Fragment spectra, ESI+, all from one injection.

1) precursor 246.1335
- Main peaks (>25%): 147.080 [C10H11O+], 151.075 [C9H11O2+], 165.091 [C10H13O2+], 193.086 [C11H13O3+]
- Other peaks (<25%): 75.026, 91.054 [C7H7+], 95.049 [C6H7O+], 95.085, 99.044 [C5H7O2+], 105.070 [C8H9+], 109.065 [C7H9O+], 111.044, 119.085 [C9H11+], 123.080 [C8H11O+], 133.065 [C9H9O+], 137.059, 152.078, 169.085 [C9H13O3+], 169.122 [C10H17O2+], 175.075 [C11H11O2+], 194.088, 211.096 [C11H15O4+]
Level 3: related to the [M+NH4]+ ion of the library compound, CCCCCCC(C(=O)O)C(O)CC(=O)O, with -H4 (-4.0313 Da). Ion C11H20NO5+, neutral C11H16O5. The link is tentative. tR 4.8 min.

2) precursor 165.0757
- Main peaks (>25%): 59.049 [C3H7O+], 69.033 [C4H5O+], 71.049 [C4H7O+], 73.028 [C3H5O2+], 73.065 [C4H9O+], 87.044 [C4H7O2+], 97.028 [C5H5O2+], 101.060 [C5H9O2+], 119.085, 124.956, 142.967
- Other peaks (<25%): 72.937, 74.953, 83.049 [C5H7O+], 89.023 [C3H5O3+], 91.054, 93.070, 103.039 [C4H7O3+], 118.942, 129.054 [C6H9O3+], 137.096, 147.080
C6H13O5+; most likely C6H12O5 as [M+H]+. No structure assigned. tR 4.4 min.
Chance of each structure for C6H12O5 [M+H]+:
2-o-methylxylose, COC(C=O)C(O)C(O)CO: 4%
3,3,4-trihydroxy-2-methoxypentanal, COC(C=O)C(O)(O)C(C)O: 3%
3-O-Methyl-xylose, COC(C(O)C=O)C(O)CO: 3%
COC(C(=O)O)C(O)C(C)O (in silico): 3%
not listed: 87%

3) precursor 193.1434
- Main peaks (>25%): 59.049 [C3H7O+]
- Other peaks (<25%): 57.034, 60.052, 107.960, 135.044, 151.949
C9H21O4+; most likely C9H20O4 as [M+H]+. No structure assigned. tR 4.4 min.
Chance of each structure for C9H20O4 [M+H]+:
2-[2-(2-hydroxypropoxy)propoxy]propan-1-ol, CC(O)COC(C)COC(C)CO: 26%
3-[3-(3-hydroxypropoxy)propoxy]propan-1-ol, OCCCOCCCOCCCO: 3%
not listed: 71%

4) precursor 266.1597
- Main peaks (>25%): 111.044 [C6H7O2+], 149.096 [C10H13O+], 177.091 [C11H13O2+], 195.101 [C11H15O3+]
- Other peaks (<25%): 98.984, 107.085 [C8H11+], 121.101 [C9H13+], 125.096 [C8H13O+], 131.085 [C10H11+], 133.101 [C10H13+], 150.100, 153.091 [C9H13O2+], 167.106 [C10H15O2+], 196.105, 213.112 [C11H17O4+]
C11H24NO6+; most likely C11H20O6 as [M+NH4]+. No structure assigned. tR 4.6 min.

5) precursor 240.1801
- Main peaks (>25%): 59.049 [C3H7O+], 103.075 [C5H11O2+], 105.033, 163.075
- Other peaks (<25%): 67.933, 69.070, 79.054, 81.070 [C6H9+], 89.059 [C4H9O2+], 91.054, 95.086, 106.037, 121.065 [C8H9O+], 121.102, 128.963, 147.101 [C7H15O3+], 149.023, 151.038, 164.079, 199.005, 217.015, 223.096
C10H22O5, seen as [M+NH4]+; assigned to Tetraglyme, COCCOCCOCCOCCOC. tR 4.5 min.
Chance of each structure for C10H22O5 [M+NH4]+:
Tetraglyme, COCCOCCOCCOCCOC: 94%
not listed: 6%

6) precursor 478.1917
- Main peaks (>25%): 83.049 [C5H7O+], 85.028 [C4H5O2+]
- Other peaks (<25%): 55.054, 57.034 [C3H5O+], 59.049 [C3H7O+], 69.033 [C4H5O+], 71.049 [C4H7O+], 85.065 [C5H9O+], 87.044 [C4H7O2+], 99.044 [C5H7O2+], 101.060 [C5H9O2+], 111.044 [C6H7O2+], 113.060 [C6H9O2+], 115.075 [C6H11O2+], 121.028, 129.055 [C6H9O3+], 139.039 [C7H7O3+], 143.070 [C7H11O3+], 160.097 [C7H14NO3+], 161.080 [C7H13O4+]
C20H32NO12+; most likely C20H28O12 as [M+NH4]+. No structure assigned. tR 4.5 min.

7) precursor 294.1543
- Main peaks (>25%): 111.080 [C7H11O+], 115.039 [C5H7O3+], 139.075 [C8H11O2+], 157.049 [C7H9O4+], 167.070 [C9H11O3+], 241.106 [C12H17O5+], 259.117 [C12H19O6+]
- Other peaks (<25%): 83.085 [C6H11+], 93.070 [C7H9+], 111.008, 121.065 [C8H9O+], 129.018 [C5H5O4+]
Composition C12H24NO7+; not identified further. This ion alone may not settle the call. tR 5.0 min.

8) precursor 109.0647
- Main peaks (>25%): 67.054 [C5H7+], 72.937, 81.033 [C5H5O+], 81.070 [C6H9+], 109.065 [C7H9O+ precursor]
- Other peaks (<25%): 53.039 [C4H5+], 56.965, 65.039 [C5H5+], 68.993, 70.012, 77.999, 78.999, 79.054 [C6H7+], 82.996, 87.004, 88.004, 89.002, 90.947, 91.054 [C7H7+], 93.057, 94.041 [C6H6O+•], 107.049
C7H9O+; most likely C7H8O as [M+H]+. No structure assigned. tR 4.2 min.
Chance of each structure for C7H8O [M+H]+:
2-Allylfuran, C=CCc1ccco1: 6%
3-prop-2-enylfuran, C=CCc1ccoc1: 4%
not listed: 90%

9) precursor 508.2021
- Main peaks (>25%): 85.028 [C4H5O2+]
- Other peaks (<25%): 57.034 [C3H5O+], 59.049 [C3H7O+], 71.049 [C4H7O+], 83.049 [C5H7O+], 85.065 [C5H9O+], 87.044 [C4H7O2+], 99.044 [C5H7O2+], 101.060 [C5H9O2+], 111.044 [C6H7O2+], 129.054 [C6H9O3+], 143.071, 151.039 [C8H7O3+], 161.081 [C7H13O4+], 169.050 [C8H9O4+], 291.269
C21H34NO13+; most likely C21H30O13 as [M+NH4]+. No structure assigned. tR 4.8 min.
Chance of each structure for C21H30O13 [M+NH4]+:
COC(=O)c1ccc(OC2OC(CO)C(O)C(O)C2OC2OC(C)C(O)C(OC)C2O)c(O)c1: 11%
COc1cc(C(=O)O)ccc1OC1OC(CO)C(O)C(O)C1OC1OC(C)C(O)C(OC)C1O (in silico): 10%
not listed: 79%

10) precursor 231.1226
- Main peaks (>25%): 111.044 [C6H7O2+], 121.101 [C9H13+], 131.085 [C10H11+], 149.096 [C10H13O+]
- Other peaks (<25%): 67.054 [C5H7+], 79.054 [C6H7+], 93.070 [C7H9+], 96.961, 107.085 [C8H11+], 109.065 [C7H9O+], 109.101 [C8H13+], 117.934, 128.951, 150.100, 152.042, 153.091 [C9H13O2+], 167.106 [C10H15O2+], 177.091 [C11H13O2+], 189.020, 195.101 [C11H15O3+], 195.912, 213.924
C11H19O5+; most likely C11H18O5 as [M+H]+. No structure assigned. tR 4.6 min.
Chance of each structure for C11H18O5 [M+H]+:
6-oxoundecanedioic acid, O=C(O)CCCCC(=O)CCCCC(=O)O: 10%
not listed: 90%

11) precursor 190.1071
- Main peaks (>25%): 137.059 [C8H9O2+], 155.070 [C8H11O3+]
- Other peaks (<25%): 59.049 [C3H7O+], 81.070 [C6H9+], 84.960, 93.070 [C7H9+], 101.059, 105.963, 109.065 [C7H9O+], 111.044 [C6H7O2+], 127.075 [C7H11O2+], 138.063, 149.023, 149.952, 156.073, 173.081 [C8H13O4+]
Composition C8H16NO4+; not identified further. tR 4.1 min.

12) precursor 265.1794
- Main peaks (>25%): 111.044 [C6H7O2+], 149.096 [C10H13O+], 177.091 [C11H13O2+], 195.102 [C11H15O3+]
- Other peaks (<25%): 99.043, 107.085 [C8H11+], 121.101 [C9H13+], 131.085 [C10H11+], 153.091 [C9H13O2+], 167.107 [C10H15O2+], 213.111, 220.096
Composition C16H25O3+; not identified further. tR 4.7 min.

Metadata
Organisms in the study include: Bacteria, Fungi
Instrument: Q Exactive Plus
Method: reverse phase LC-MS/MS, Q Exactive Plus
Extract: 50% methanol soak
Material: wood shavings extract
Title: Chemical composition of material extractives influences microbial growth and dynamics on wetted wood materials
